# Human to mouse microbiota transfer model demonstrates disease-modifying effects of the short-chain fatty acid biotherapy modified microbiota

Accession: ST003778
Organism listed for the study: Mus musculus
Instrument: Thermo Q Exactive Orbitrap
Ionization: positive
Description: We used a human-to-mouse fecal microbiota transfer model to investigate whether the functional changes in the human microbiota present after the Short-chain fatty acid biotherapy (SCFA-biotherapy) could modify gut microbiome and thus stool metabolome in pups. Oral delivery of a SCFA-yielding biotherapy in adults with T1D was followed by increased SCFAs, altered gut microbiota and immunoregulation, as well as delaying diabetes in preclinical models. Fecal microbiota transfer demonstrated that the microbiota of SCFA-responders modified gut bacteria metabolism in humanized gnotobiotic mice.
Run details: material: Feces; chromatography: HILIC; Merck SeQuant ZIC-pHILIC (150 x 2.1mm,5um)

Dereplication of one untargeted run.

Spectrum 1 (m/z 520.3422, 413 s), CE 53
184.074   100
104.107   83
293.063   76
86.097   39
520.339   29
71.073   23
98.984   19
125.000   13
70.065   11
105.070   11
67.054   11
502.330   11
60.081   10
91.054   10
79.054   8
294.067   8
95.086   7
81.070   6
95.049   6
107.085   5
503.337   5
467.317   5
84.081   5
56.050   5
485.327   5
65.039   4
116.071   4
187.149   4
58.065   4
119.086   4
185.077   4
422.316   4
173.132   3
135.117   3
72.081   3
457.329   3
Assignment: LPC 18:2, C26H50NO7P, [M+H]+; lysophosphatidylcholine by its class-specific fragments.
Peak formulas, by exact mass: 56.050 = C3H6N+ | 60.081 = C3H10N+ | 65.039 = C5H5+ | 67.054 = C5H7+ | 70.065 = C4H8N+ | 79.054 = C6H7+ | 81.070 = C6H9+ | 84.081 = C5H10N+ | 86.097 = C5H12N+ | 91.054 = C7H7+ | 95.049 = C6H7O+ | 95.086 = C7H11+ | 98.984 = H4O4P+ | 104.107 = C5H14NO+ | 105.070 = C8H9+ | 107.085 = C8H11+ | 116.071 = C5H10NO2+ | 125.000 = C2H6O4P+ | 184.074 = C5H15NO4P+ | 502.330 = C26H49NO6P+ (loss of H2O) | 520.339 = precursor

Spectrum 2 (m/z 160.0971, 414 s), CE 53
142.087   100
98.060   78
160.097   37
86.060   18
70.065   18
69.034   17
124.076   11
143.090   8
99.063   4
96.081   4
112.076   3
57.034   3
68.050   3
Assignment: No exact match. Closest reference: N-methyldeoxynojirimycin, CN1CC(O)C(O)C(O)C1CO ([M+H]+ 178.1074), shifted by -18.0106 (-H2O). 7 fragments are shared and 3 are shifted. That gives C7H14NO3+. The scaffold is a hypothesis.
Peak formulas, by exact mass: 57.034 = C3H5O+ (loss of C4H9NO2) | 68.050 = C4H6N+ (loss of C3H8O3) | 69.034 = C4H5O+ (loss of C3H9NO2) | 70.065 = C4H8N+ (loss of C3H6O3) | 86.060 = C4H8NO+ (loss of C3H6O2) | 96.081 = C6H10N+ (loss of CH2O2 + H2O) | 98.060 = C5H8NO+ (loss of C2H6O2) | 112.076 = C6H10NO+ (loss of CH4O2) | 124.076 = C7H10NO+ (loss of 2 H2O) | 142.087 = C7H12NO2+ (loss of H2O) | 160.097 = precursor

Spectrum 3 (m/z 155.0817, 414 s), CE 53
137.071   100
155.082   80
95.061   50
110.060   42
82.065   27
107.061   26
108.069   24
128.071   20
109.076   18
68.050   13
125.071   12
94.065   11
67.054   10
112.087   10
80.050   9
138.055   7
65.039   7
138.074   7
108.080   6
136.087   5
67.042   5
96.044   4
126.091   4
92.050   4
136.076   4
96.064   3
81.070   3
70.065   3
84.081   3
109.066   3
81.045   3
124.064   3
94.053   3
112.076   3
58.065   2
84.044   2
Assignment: Ion C7H11N2O2+, likely [M+H]+ of C7H10N2O2; structure open. (p = 0.95).
Peak formulas, by exact mass: 65.039 = C5H5+ (loss of C2H6N2O2) | 67.054 = C5H7+ (loss of C2H4N2O2) | 68.050 = C4H6N+ (loss of C3H5NO2) | 80.050 = C5H6N+ (loss of C2H5NO2) | 82.065 = C5H8N+ (loss of C2H3NO2) | 94.065 = C6H8N+ (loss of CH3NO2) | 95.061 = C5H7N2+ (loss of C2H4O2) | 96.044 = C5H6NO+ (loss of C2H5NO) | 107.061 = C6H7N2+ (loss of CH4O2) | 108.069 = C6H8N2+• | 109.076 = C6H9N2+ (loss of CH2O2) | 110.060 = C6H8NO+ (loss of CH3NO) | 125.071 = C6H9N2O+ (loss of CH2O) | 128.071 = C6H10NO2+ (loss of HCN) | 137.071 = C7H9N2O+ (loss of H2O) | 138.055 = C7H8NO2+ (loss of NH3) | 155.082 = precursor

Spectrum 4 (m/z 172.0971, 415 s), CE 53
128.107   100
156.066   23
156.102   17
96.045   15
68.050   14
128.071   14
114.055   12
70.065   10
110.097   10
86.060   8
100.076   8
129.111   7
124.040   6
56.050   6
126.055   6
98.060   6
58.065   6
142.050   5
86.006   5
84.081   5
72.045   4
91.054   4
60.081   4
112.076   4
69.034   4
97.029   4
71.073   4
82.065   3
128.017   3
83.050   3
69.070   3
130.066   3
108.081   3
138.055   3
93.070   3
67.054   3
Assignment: Ion formula C8H14NO3+; adduct and structure open. (p = 1.00).
Peak formulas, by exact mass: 56.050 = C3H6N+ (loss of C5H8O3) | 58.065 = C3H8N+ (loss of C5H6O3) | 60.081 = C3H10N+ (loss of C5H4O3) | 68.050 = C4H6N+ (loss of C4H8O3) | 70.065 = C4H8N+ (loss of C4H6O3) | 72.045 = C3H6NO+ (loss of C5H8O2) | 84.081 = C5H10N+ (loss of C3H4O3) | 86.060 = C4H8NO+ (loss of C4H6O2) | 91.054 = C7H7+ (loss of CH7NO3) | 96.045 = C5H6NO+ (loss of C3H8O2) | 98.060 = C5H8NO+ (loss of C3H6O2) | 100.076 = C5H10NO+ (loss of C3H4O2) | 110.097 = C7H12N+ (loss of CH2O3) | 114.055 = C5H8NO2+ (loss of C3H6O) | 124.040 = C6H6NO2+ (loss of C2H8O) | 126.055 = C6H8NO2+ (loss of C2H6O) | 128.071 = C6H10NO2+ (loss of C2H4O) | 128.107 = C7H14NO+ (loss of CO2) | 142.050 = C6H8NO3+ (loss of C2H6) | 156.066 = C7H10NO3+ (loss of CH4)

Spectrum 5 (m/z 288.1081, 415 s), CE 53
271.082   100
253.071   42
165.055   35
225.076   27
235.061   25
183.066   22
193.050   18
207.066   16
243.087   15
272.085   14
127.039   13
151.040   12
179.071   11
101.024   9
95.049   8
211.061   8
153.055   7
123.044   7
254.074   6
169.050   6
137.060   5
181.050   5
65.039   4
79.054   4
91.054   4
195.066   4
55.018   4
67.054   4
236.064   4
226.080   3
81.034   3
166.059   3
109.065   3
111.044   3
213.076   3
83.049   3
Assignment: Ion C12H18NO7+, likely [M+NH4]+ of C12H14O7; structure open. (p = 0.96).
Peak formulas, by exact mass: 65.039 = C5H5+ | 79.054 = C6H7+ | 91.054 = C7H7+ (loss of C5H11NO7) | 95.049 = C6H7O+ (loss of C6H11NO6) | 101.024 = C4H5O3+ (loss of C8H13NO4) | 123.044 = C7H7O2+ (loss of C5H11NO5) | 127.039 = C6H7O3+ (loss of C6H11NO4) | 137.060 = C8H9O2+ (loss of C4H9NO5) | 151.040 = C8H7O3+ (loss of C4H11NO4) | 153.055 = C8H9O3+ (loss of C4H9NO4) | 165.055 = C9H9O3+ (loss of C3H9NO4) | 169.050 = C8H9O4+ (loss of C4H9NO3) | 179.071 = C10H11O3+ (loss of C2H7NO4) | 181.050 = C9H9O4+ (loss of C3H9NO3) | 183.066 = C9H11O4+ (loss of C3H7NO3) | 193.050 = C10H9O4+ (loss of C2H9NO3) | 207.066 = C11H11O4+ (loss of CH7NO3) | 211.061 = C10H11O5+ (loss of C2H7NO2) | 225.076 = C11H13O5+ (loss of CH5NO2) | 235.061 = C12H11O5+ (loss of 2 H2O + NH3) | 243.087 = C11H15O6+ (loss of CH3NO) | 253.071 = C12H13O6+ (loss of H2O + NH3) | 271.082 = C12H15O7+ (loss of NH3)

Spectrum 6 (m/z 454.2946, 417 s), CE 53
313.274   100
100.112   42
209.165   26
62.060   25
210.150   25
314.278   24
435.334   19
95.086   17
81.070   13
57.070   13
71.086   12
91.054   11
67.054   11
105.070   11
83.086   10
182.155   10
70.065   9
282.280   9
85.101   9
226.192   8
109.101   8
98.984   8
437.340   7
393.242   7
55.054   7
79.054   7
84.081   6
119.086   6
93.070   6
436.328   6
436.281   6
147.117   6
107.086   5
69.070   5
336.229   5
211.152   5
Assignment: LPE 16:0, C21H44NO7P, [M+H]+; lysophosphatidylethanolamine by its class-specific fragments.
Peak formulas, by exact mass: 55.054 = C4H7+ | 57.070 = C4H9+ | 62.060 = C2H8NO+ | 67.054 = C5H7+ | 69.070 = C5H9+ | 70.065 = C4H8N+ | 71.086 = C5H11+ | 79.054 = C6H7+ | 81.070 = C6H9+ | 83.086 = C6H11+ | 84.081 = C5H10N+ | 85.101 = C6H13+ | 91.054 = C7H7+ | 93.070 = C7H9+ | 95.086 = C7H11+ | 98.984 = H4O4P+ | 100.112 = C6H14N+ | 105.070 = C8H9+ | 107.086 = C8H11+ | 109.101 = C8H13+ | 119.086 = C9H11+ | 147.117 = C11H15+ | 182.155 = C11H20NO+ | 210.150 = C12H20NO2+ | 282.280 = C18H36NO+ (loss of C3H9O6P) | 313.274 = C19H37O3+ (loss of C2H8NO4P) | 393.242 = C19H38O6P+ (loss of C2H7NO) | 436.281 = C21H43NO6P+ (loss of H2O)

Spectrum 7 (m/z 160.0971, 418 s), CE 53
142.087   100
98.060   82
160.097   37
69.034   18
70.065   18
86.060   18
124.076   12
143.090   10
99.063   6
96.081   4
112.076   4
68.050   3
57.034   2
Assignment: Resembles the [M+H]+ spectrum of N-methyldeoxynojirimycin (CN1CC(O)C(O)C(O)C1CO, m/z 178.1074); the precursor differs by -H2O. (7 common, 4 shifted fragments) Ion formula C7H14NO3+. Treat the relationship as a lead only.
Peak formulas, by exact mass: 57.034 = C3H5O+ (loss of C4H9NO2) | 68.050 = C4H6N+ (loss of C3H8O3) | 69.034 = C4H5O+ (loss of C3H9NO2) | 70.065 = C4H8N+ (loss of C3H6O3) | 86.060 = C4H8NO+ (loss of C3H6O2) | 96.081 = C6H10N+ (loss of CH2O2 + H2O) | 98.060 = C5H8NO+ (loss of C2H6O2) | 112.076 = C6H10NO+ (loss of CH4O2) | 124.076 = C7H10NO+ (loss of 2 H2O) | 142.087 = C7H12NO2+ (loss of H2O) | 160.097 = precursor

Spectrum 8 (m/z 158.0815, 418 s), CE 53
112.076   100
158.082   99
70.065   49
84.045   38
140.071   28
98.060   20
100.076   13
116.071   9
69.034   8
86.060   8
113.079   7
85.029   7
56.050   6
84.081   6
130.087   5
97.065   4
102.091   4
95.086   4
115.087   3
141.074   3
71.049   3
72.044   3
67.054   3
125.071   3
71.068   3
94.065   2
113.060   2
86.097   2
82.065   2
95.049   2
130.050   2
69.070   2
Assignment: Ion formula C7H12NO3+; adduct and structure open. (p = 1.00).
Ranked candidates: 2-(ethylamino)pentanedioic acid, CCNC(CCC(=O)O)C(=O)O as [M+H-H2O]+ (0.10) | 1-ethyl-5-oxopyrrolidine-2-carboxylic acid, CCN1C(=O)CCC1C(=O)O as [M+H]+ (0.06) | not listed (0.84)
Peak formulas, by exact mass: 56.050 = C3H6N+ (loss of C4H6O3) | 69.034 = C4H5O+ (loss of C3H7NO2) | 70.065 = C4H8N+ (loss of C3H4O3) | 84.045 = C4H6NO+ (loss of C3H6O2) | 84.081 = C5H10N+ (loss of C2H2O3) | 85.029 = C4H5O2+ (loss of C3H7NO) | 86.060 = C4H8NO+ (loss of C3H4O2) | 97.065 = C6H9O+ (loss of CH3NO2) | 98.060 = C5H8NO+ (loss of C2H4O2) | 100.076 = C5H10NO+ (loss of C2H2O2) | 112.076 = C6H10NO+ (loss of CH2O2) | 116.071 = C5H10NO2+ (loss of C2H2O) | 130.087 = C6H12NO2+ (loss of CO) | 140.071 = C7H10NO2+ (loss of H2O) | 158.082 = precursor

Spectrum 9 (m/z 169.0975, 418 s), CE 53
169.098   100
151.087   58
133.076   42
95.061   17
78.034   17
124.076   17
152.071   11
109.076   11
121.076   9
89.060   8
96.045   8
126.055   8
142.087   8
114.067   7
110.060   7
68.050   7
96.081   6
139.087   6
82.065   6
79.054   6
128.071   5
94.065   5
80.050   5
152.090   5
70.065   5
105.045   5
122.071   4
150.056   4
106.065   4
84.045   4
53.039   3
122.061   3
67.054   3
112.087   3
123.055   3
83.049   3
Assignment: Ion C8H13N2O2+, likely [M+H]+ of C8H12N2O2; structure open. (p = 0.93).
Ranked candidates for C8H12N2O2 [M+H]+: 2-[5-(2-hydroxyethyl)pyrazin-2-yl]ethanol, OCCc1cnc(CCO)cn1 (0.26) | not listed (0.74)
Peak formulas, by exact mass: 53.039 = C4H5+ (loss of C4H8N2O2) | 67.054 = C5H7+ (loss of C3H6N2O2) | 68.050 = C4H6N+ (loss of C4H7NO2) | 70.065 = C4H8N+ (loss of C4H5NO2) | 78.034 = C5H4N+ (loss of C3H9NO2) | 79.054 = C6H7+ (loss of C2H6N2O2) | 80.050 = C5H6N+ (loss of C3H7NO2) | 82.065 = C5H8N+ (loss of C3H5NO2) | 83.049 = C5H7O+ (loss of C3H6N2O) | 84.045 = C4H6NO+ (loss of C4H7NO) | 94.065 = C6H8N+ (loss of C2H5NO2) | 95.061 = C5H7N2+ (loss of C3H6O2) | 96.045 = C5H6NO+ (loss of C3H7NO) | 96.081 = C6H10N+ (loss of C2H3NO2) | 105.045 = C6H5N2+ (loss of C2H8O2) | 106.065 = C7H8N+ (loss of CH5NO2) | 109.076 = C6H9N2+ (loss of C2H4O2) | 110.060 = C6H8NO+ (loss of C2H5NO) | 121.076 = C7H9N2+ (loss of CH4O2) | 122.061 = C7H8NO+ (loss of CH5NO) | 123.055 = C6H7N2O+ (loss of C2H6O) | 124.076 = C7H10NO+ (loss of CH3NO) | 126.055 = C6H8NO2+ (loss of C2H5N) | 128.071 = C6H10NO2+ (loss of C2H3N) | 133.076 = C8H9N2+ (loss of 2 H2O) | 139.087 = C7H11N2O+ (loss of CH2O) | 142.087 = C7H12NO2+ (loss of HCN) | 151.087 = C8H11N2O+ (loss of H2O) | 152.071 = C8H10NO2+ (loss of NH3) | 169.098 = precursor

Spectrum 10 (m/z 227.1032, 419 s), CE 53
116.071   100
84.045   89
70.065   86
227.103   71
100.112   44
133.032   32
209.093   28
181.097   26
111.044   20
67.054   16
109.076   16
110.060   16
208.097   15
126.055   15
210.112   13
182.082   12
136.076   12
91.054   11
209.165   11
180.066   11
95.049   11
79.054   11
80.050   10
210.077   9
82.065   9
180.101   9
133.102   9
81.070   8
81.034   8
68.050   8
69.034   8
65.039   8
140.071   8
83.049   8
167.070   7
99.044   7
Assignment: Ion C10H15N2O4+, likely [M+H]+ of C10H14N2O4; structure open. Likely class: Carboxylic acids and derivatives. (p = 0.84).
Peak formulas, by exact mass: 65.039 = C5H5+ (loss of C5H10N2O4) | 67.054 = C5H7+ (loss of C5H8N2O4) | 68.050 = C4H6N+ (loss of C6H9NO4) | 69.034 = C4H5O+ (loss of C6H10N2O3) | 70.065 = C4H8N+ (loss of C6H7NO4) | 79.054 = C6H7+ (loss of C4H8N2O4) | 80.050 = C5H6N+ (loss of C5H9NO4) | 81.034 = C5H5O+ (loss of C5H10N2O3) | 81.070 = C6H9+ (loss of C4H6N2O4) | 82.065 = C5H8N+ (loss of C5H7NO4) | 83.049 = C5H7O+ (loss of C5H8N2O3) | 84.045 = C4H6NO+ (loss of C6H9NO3) | 91.054 = C7H7+ (loss of C3H8N2O4) | 95.049 = C6H7O+ (loss of C4H8N2O3) | 99.044 = C5H7O2+ (loss of C5H8N2O2) | 109.076 = C6H9N2+ (loss of C4H6O4) | 110.060 = C6H8NO+ (loss of C4H7NO3) | 111.044 = C6H7O2+ (loss of C4H8N2O2) | 116.071 = C5H10NO2+ (loss of C5H5NO2) | 126.055 = C6H8NO2+ (loss of C4H7NO2) | 136.076 = C8H10NO+ (loss of C2H5NO3) | 140.071 = C7H10NO2+ (loss of C3H5NO2) | 167.070 = C9H11O3+ (loss of CH4N2O) | 180.066 = C9H10NO3+ (loss of CH5NO) | 181.097 = C9H13N2O2+ (loss of CH2O2) | 182.082 = C9H12NO3+ (loss of CH3NO) | 209.093 = C10H13N2O3+ (loss of H2O) | 210.077 = C10H12NO4+ (loss of NH3) | 227.103 = precursor

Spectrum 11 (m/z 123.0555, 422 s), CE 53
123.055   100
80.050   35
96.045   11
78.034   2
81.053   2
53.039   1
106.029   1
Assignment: Putatively Nicotinamide (C6H6N2O, [M+H]+): NC(=O)c1cccnc1. (Pyridines and derivatives).
Peak formulas, by exact mass: 53.039 = C4H5+ (loss of C2H2N2O) | 78.034 = C5H4N+ (loss of CH3NO) | 80.050 = C5H6N+ (loss of HNCO) | 96.045 = C5H6NO+ (loss of HCN) | 106.029 = C6H4NO+ (loss of NH3) | 123.055 = precursor

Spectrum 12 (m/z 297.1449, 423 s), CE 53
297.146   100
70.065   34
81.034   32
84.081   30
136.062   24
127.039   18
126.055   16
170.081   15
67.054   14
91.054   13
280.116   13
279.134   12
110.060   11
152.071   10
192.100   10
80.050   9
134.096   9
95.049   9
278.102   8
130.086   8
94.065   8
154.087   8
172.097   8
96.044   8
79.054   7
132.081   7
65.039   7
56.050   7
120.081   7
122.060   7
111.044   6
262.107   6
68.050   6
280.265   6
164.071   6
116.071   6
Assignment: Best ion formula, uncertain: C14H21N2O5+. (p = 0.59).
Peak formulas, by exact mass: 56.050 = C3H6N+ | 65.039 = C5H5+ | 67.054 = C5H7+ | 68.050 = C4H6N+ | 70.065 = C4H8N+ | 79.054 = C6H7+ | 80.050 = C5H6N+ | 81.034 = C5H5O+ | 84.081 = C5H10N+ | 91.054 = C7H7+ | 94.065 = C6H8N+ | 95.049 = C6H7O+ | 96.044 = C5H6NO+ | 110.060 = C6H8NO+ (loss of C8H13NO4) | 111.044 = C6H7O2+ (loss of C8H14N2O3) | 116.071 = C5H10NO2+ (loss of C9H11NO3) | 120.081 = C8H10N+ (loss of C6H11NO5) | 122.060 = C7H8NO+ (loss of C7H13NO4) | 126.055 = C6H8NO2+ (loss of C8H13NO3) | 127.039 = C6H7O3+ (loss of C8H14N2O2) | 130.086 = C6H12NO2+ (loss of C8H9NO3) | 132.081 = C9H10N+ (loss of C5H11NO5) | 134.096 = C9H12N+ (loss of C5H9NO5) | 152.071 = C8H10NO2+ (loss of C6H11NO3) | 154.087 = C8H12NO2+ (loss of C6H9NO3) | 164.071 = C9H10NO2+ (loss of C5H11NO3) | 170.081 = C8H12NO3+ (loss of C6H9NO2) | 172.097 = C8H14NO3+ (loss of C6H7NO2) | 262.107 = C14H16NO4+ (loss of H2O + NH3) | 279.134 = C14H19N2O4+ (loss of H2O) | 297.146 = precursor

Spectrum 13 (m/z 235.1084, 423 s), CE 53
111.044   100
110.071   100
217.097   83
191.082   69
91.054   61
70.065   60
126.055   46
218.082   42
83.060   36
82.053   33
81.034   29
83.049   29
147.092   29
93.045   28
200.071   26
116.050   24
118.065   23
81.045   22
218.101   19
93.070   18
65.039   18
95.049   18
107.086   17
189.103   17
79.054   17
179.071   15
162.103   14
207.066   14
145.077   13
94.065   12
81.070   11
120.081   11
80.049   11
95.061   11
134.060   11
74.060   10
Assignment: Ion formula C12H15N2O3+; adduct and structure open. (p = 0.98).
Peak formulas, by exact mass: 65.039 = C5H5+ (loss of C7H10N2O3) | 70.065 = C4H8N+ (loss of C8H7NO3) | 74.060 = C3H8NO+ (loss of C9H7NO2) | 79.054 = C6H7+ (loss of C6H8N2O3) | 80.049 = C5H6N+ (loss of C7H9NO3) | 81.034 = C5H5O+ (loss of C7H10N2O2) | 81.045 = C4H5N2+ (loss of C8H10O3) | 81.070 = C6H9+ (loss of C6H6N2O3) | 83.049 = C5H7O+ (loss of C7H8N2O2) | 83.060 = C4H7N2+ (loss of C8H8O3) | 91.054 = C7H7+ (loss of C5H8N2O3) | 93.045 = C5H5N2+ (loss of C7H10O3) | 93.070 = C7H9+ (loss of C5H6N2O3) | 94.065 = C6H8N+ (loss of C6H7NO3) | 95.049 = C6H7O+ (loss of C6H8N2O2) | 95.061 = C5H7N2+ (loss of C7H8O3) | 107.086 = C8H11+ (loss of C4H4N2O3) | 111.044 = C6H7O2+ (loss of C6H8N2O) | 116.050 = C8H6N+ (loss of C4H9NO3) | 118.065 = C8H8N+ (loss of C4H7NO3) | 120.081 = C8H10N+ (loss of C4H5NO3) | 126.055 = C6H8NO2+ (loss of C6H7NO) | 134.060 = C8H8NO+ (loss of C4H7NO2) | 145.077 = C9H9N2+ (loss of C3H6O3) | 147.092 = C9H11N2+ (loss of C3H4O3) | 179.071 = C10H11O3+ (loss of C2H4N2) | 189.103 = C11H13N2O+ (loss of CH2O2) | 191.082 = C10H11N2O2+ (loss of C2H4O) | 200.071 = C12H10NO2+ (loss of H2O + NH3) | 217.097 = C12H13N2O2+ (loss of H2O) | 218.082 = C12H12NO3+ (loss of NH3)

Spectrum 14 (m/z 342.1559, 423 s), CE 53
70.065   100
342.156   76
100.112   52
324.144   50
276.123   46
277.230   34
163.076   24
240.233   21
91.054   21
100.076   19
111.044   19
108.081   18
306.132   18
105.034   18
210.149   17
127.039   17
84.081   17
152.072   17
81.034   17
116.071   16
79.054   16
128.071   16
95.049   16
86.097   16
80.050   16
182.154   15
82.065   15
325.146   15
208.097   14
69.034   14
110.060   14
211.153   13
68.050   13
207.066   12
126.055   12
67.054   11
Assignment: Ion C16H24NO7+, likely [M+H]+ of C16H23NO7; structure open. (p = 0.75).
Peak formulas, by exact mass: 67.054 = C5H7+ | 68.050 = C4H6N+ | 69.034 = C4H5O+ | 70.065 = C4H8N+ | 79.054 = C6H7+ | 80.050 = C5H6N+ | 81.034 = C5H5O+ | 82.065 = C5H8N+ | 84.081 = C5H10N+ | 86.097 = C5H12N+ | 91.054 = C7H7+ | 95.049 = C6H7O+ | 100.076 = C5H10NO+ | 100.112 = C6H14N+ | 105.034 = C7H5O+ | 108.081 = C7H10N+ | 110.060 = C6H8NO+ | 111.044 = C6H7O2+ | 116.071 = C5H10NO2+ | 126.055 = C6H8NO2+ | 127.039 = C6H7O3+ | 128.071 = C6H10NO2+ | 152.072 = C8H10NO2+ (loss of C8H14O5) | 163.076 = C10H11O2+ (loss of C6H13NO5) | 182.154 = C11H20NO+ (loss of C5H4O6) | 207.066 = C11H11O4+ (loss of C5H13NO3) | 208.097 = C11H14NO3+ (loss of C5H10O4) | 210.149 = C12H20NO2+ (loss of C4H4O5) | 276.123 = C15H18NO4+ (loss of CH6O3) | 324.144 = C16H22NO6+ (loss of H2O) | 342.156 = precursor

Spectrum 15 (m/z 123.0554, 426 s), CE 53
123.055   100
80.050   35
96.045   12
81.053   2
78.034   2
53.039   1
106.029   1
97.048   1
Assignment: Level 2: Nicotinamide | C6H6N2O | [M+H]+ | NC(=O)c1cccnc1. Compound class: Pyridines and derivatives.
Peak formulas, by exact mass: 53.039 = C4H5+ (loss of C2H2N2O) | 78.034 = C5H4N+ (loss of CH3NO) | 80.050 = C5H6N+ (loss of HNCO) | 96.045 = C5H6NO+ (loss of HCN) | 106.029 = C6H4NO+ (loss of NH3) | 123.055 = precursor

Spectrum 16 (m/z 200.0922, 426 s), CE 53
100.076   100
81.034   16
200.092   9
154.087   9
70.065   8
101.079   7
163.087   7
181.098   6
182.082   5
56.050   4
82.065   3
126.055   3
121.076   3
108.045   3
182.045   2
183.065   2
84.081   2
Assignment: Ion formula C9H14NO4+; adduct and structure open. (p = 0.99).
Peak formulas, by exact mass: 70.065 = C4H8N+ (loss of C5H6O4) | 81.034 = C5H5O+ (loss of C4H9NO3) | 100.076 = C5H10NO+ (loss of C4H4O3) | 154.087 = C8H12NO2+ (loss of CH2O2) | 182.082 = C9H12NO3+ (loss of H2O) | 200.092 = precursor

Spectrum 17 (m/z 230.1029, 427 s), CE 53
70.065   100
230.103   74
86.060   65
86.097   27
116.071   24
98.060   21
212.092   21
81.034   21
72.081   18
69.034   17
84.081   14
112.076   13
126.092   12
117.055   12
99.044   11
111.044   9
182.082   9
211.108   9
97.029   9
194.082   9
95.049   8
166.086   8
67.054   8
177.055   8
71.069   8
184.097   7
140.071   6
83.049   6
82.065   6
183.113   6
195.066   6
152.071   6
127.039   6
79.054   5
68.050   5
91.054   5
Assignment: Ion formula C10H16NO5+; adduct and structure open. (p = 0.99).
Peak formulas, by exact mass: 67.054 = C5H7+ (loss of C5H9NO5) | 68.050 = C4H6N+ (loss of C6H10O5) | 69.034 = C4H5O+ (loss of C6H11NO4) | 70.065 = C4H8N+ (loss of C6H8O5) | 72.081 = C4H10N+ (loss of C6H6O5) | 79.054 = C6H7+ (loss of C4H9NO5) | 81.034 = C5H5O+ (loss of C5H11NO4) | 82.065 = C5H8N+ (loss of C5H8O5) | 83.049 = C5H7O+ (loss of C5H9NO4) | 84.081 = C5H10N+ (loss of C5H6O5) | 86.060 = C4H8NO+ (loss of C6H8O4) | 86.097 = C5H12N+ (loss of C5H4O5) | 91.054 = C7H7+ (loss of C3H9NO5) | 95.049 = C6H7O+ (loss of C4H9NO4) | 97.029 = C5H5O2+ (loss of C5H11NO3) | 98.060 = C5H8NO+ (loss of C5H8O4) | 99.044 = C5H7O2+ (loss of C5H9NO3) | 111.044 = C6H7O2+ (loss of C4H9NO3) | 112.076 = C6H10NO+ (loss of C4H6O4) | 116.071 = C5H10NO2+ (loss of C5H6O3) | 117.055 = C5H9O3+ (loss of C5H7NO2) | 126.092 = C7H12NO+ (loss of C3H4O4) | 127.039 = C6H7O3+ (loss of C4H9NO2) | 140.071 = C7H10NO2+ (loss of C3H6O3) | 152.071 = C8H10NO2+ (loss of C2H6O3) | 166.086 = C9H12NO2+ (loss of CH2O2 + H2O) | 177.055 = C10H9O3+ (loss of 2 H2O + NH3) | 182.082 = C9H12NO3+ (loss of CH4O2) | 184.097 = C9H14NO3+ (loss of CH2O2) | 194.082 = C10H12NO3+ (loss of 2 H2O) | 195.066 = C10H11O4+ (loss of H2O + NH3) | 212.092 = C10H14NO4+ (loss of H2O) | 230.103 = precursor

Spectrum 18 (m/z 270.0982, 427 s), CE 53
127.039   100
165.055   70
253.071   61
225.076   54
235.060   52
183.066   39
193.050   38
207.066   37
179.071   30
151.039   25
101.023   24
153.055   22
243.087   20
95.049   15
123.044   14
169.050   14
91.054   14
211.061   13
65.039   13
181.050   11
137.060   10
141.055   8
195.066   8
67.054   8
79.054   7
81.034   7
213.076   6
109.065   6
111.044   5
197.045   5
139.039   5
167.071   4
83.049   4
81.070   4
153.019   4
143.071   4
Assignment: Ion formula C12H16NO6+; adduct and structure open. This ion alone may not settle the call. (p = 0.96).
Peak formulas, by exact mass: 65.039 = C5H5+ | 67.054 = C5H7+ | 79.054 = C6H7+ (loss of C6H9NO6) | 81.034 = C5H5O+ (loss of C7H11NO5) | 83.049 = C5H7O+ (loss of C7H9NO5) | 91.054 = C7H7+ (loss of C5H9NO6) | 95.049 = C6H7O+ (loss of C6H9NO5) | 101.023 = C4H5O3+ (loss of C8H11NO3) | 109.065 = C7H9O+ (loss of C5H7NO5) | 111.044 = C6H7O2+ (loss of C6H9NO4) | 123.044 = C7H7O2+ (loss of C5H9NO4) | 127.039 = C6H7O3+ (loss of C6H9NO3) | 137.060 = C8H9O2+ (loss of C4H7NO4) | 139.039 = C7H7O3+ (loss of C5H9NO3) | 141.055 = C7H9O3+ (loss of C5H7NO3) | 151.039 = C8H7O3+ (loss of C4H9NO3) | 153.055 = C8H9O3+ (loss of C4H7NO3) | 165.055 = C9H9O3+ (loss of C3H7NO3) | 167.071 = C9H11O3+ (loss of C3H5NO3) | 169.050 = C8H9O4+ (loss of C4H7NO2) | 179.071 = C10H11O3+ (loss of C2H5NO3) | 181.050 = C9H9O4+ (loss of C3H7NO2) | 183.066 = C9H11O4+ (loss of C3H5NO2) | 193.050 = C10H9O4+ (loss of C2H7NO2) | 195.066 = C10H11O4+ (loss of C2H5NO2) | 197.045 = C9H9O5+ (loss of C3H7NO) | 207.066 = C11H11O4+ (loss of CH5NO2) | 211.061 = C10H11O5+ (loss of C2H5NO) | 213.076 = C10H13O5+ (loss of C2H3NO) | 225.076 = C11H13O5+ (loss of CH3NO) | 235.060 = C12H11O5+ (loss of H2O + NH3) | 243.087 = C11H15O6+ (loss of HCN) | 253.071 = C12H13O6+ (loss of NH3)
